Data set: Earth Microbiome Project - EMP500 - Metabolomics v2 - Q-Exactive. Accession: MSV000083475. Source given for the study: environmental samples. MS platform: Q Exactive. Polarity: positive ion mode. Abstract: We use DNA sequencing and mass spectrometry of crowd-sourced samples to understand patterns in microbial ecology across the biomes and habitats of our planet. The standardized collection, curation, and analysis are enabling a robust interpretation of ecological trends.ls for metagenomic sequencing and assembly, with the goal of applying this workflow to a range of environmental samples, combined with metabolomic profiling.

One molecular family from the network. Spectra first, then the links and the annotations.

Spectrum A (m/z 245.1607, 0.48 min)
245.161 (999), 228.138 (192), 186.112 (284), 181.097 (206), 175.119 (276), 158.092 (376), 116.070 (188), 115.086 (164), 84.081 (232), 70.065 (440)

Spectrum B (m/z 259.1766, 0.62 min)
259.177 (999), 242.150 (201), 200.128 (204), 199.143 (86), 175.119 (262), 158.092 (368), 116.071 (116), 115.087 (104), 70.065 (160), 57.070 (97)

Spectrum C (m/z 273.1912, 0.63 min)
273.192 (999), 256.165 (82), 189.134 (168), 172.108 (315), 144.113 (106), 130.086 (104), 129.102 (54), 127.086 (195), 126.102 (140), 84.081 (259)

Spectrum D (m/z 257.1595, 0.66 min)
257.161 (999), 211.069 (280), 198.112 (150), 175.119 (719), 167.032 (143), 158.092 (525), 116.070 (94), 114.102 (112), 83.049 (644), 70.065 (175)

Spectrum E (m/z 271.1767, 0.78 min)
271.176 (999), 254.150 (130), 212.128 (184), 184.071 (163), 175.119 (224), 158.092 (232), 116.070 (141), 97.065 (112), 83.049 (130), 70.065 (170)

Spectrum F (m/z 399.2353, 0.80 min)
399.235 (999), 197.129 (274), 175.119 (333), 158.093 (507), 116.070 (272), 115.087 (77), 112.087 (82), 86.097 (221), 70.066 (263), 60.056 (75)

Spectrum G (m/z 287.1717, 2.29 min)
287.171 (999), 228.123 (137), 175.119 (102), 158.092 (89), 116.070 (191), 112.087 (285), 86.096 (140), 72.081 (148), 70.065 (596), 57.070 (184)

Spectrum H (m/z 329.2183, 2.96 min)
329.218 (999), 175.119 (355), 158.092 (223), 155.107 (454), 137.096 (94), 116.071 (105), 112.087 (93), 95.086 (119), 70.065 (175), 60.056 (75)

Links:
E = B +C (12.000)
B = A +CH2 (14.016)
C = B +CH2 (14.015)
G = B +CO (27.995)
F = B +C6H8N2O2 (140.059)
B = D +H2 (2.017)
H = B +C4H6O (70.042)

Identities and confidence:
E: C12H22N4O3, [M+H]+: CCCC=CC(=O)NC(CCCNC(=N)N)C(=O)O or an isomer (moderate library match).
B: Fragments: 200.128 C10H18NO3+, 175.119 C6H15N4O2+, 158.092 C6H12N3O2+. [M+H]+ of Arg-C5:0 (C11H22N4O3); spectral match. CCCCC(=O)NC(CCCN=C(N)N)C(=O)O
A: Formula C10H20N4O3, ion [M+H]+. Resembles C4:0 N-Acyl Arginine (CCCC(=O)NC(CCCN=C(N)N)C(=O)O) but not peak for peak; possibly an isomer.
C: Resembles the [M+H]+ spectrum of Arg-C5:0 (CCCCC(=O)NC(CCCN=C(N)N)C(=O)O, m/z 259.1765); the precursor differs by +CH2. Likely C12H24N4O3, observed as [M+H]+. Likely change: one more CH2 (methylated form or homolog). The link is tentative.
G: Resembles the [M+H]+ spectrum of Arg-C5:0 (CCCCC(=O)NC(CCCN=C(N)N)C(=O)O, m/z 259.1765); the precursor differs by +CO. So [M+H]+ of C12H22N4O4. The formula is firmer than the structure.
F: Main product ions: 197.129 C10H17N2O2+, 175.119 C6H15N4O2+, 158.093 C6H12N3O2+, 116.070 C5H10NO2+. Likely formula C17H30N6O5 ([M+H]+, ion C17H31N6O5+).
D: Likely formula C11H20N4O3 ([M+H]+, ion C11H21N4O3+).
H: Level 3: related to the [M+H]+ ion of a known compound, CCCC=CC(=O)NC(CCCNC(=N)N)C(=O)O, with +C3H6O (+58.0419 Da). Likely C15H28N4O4, observed as [M+H]+. Treat the relationship as a lead only.
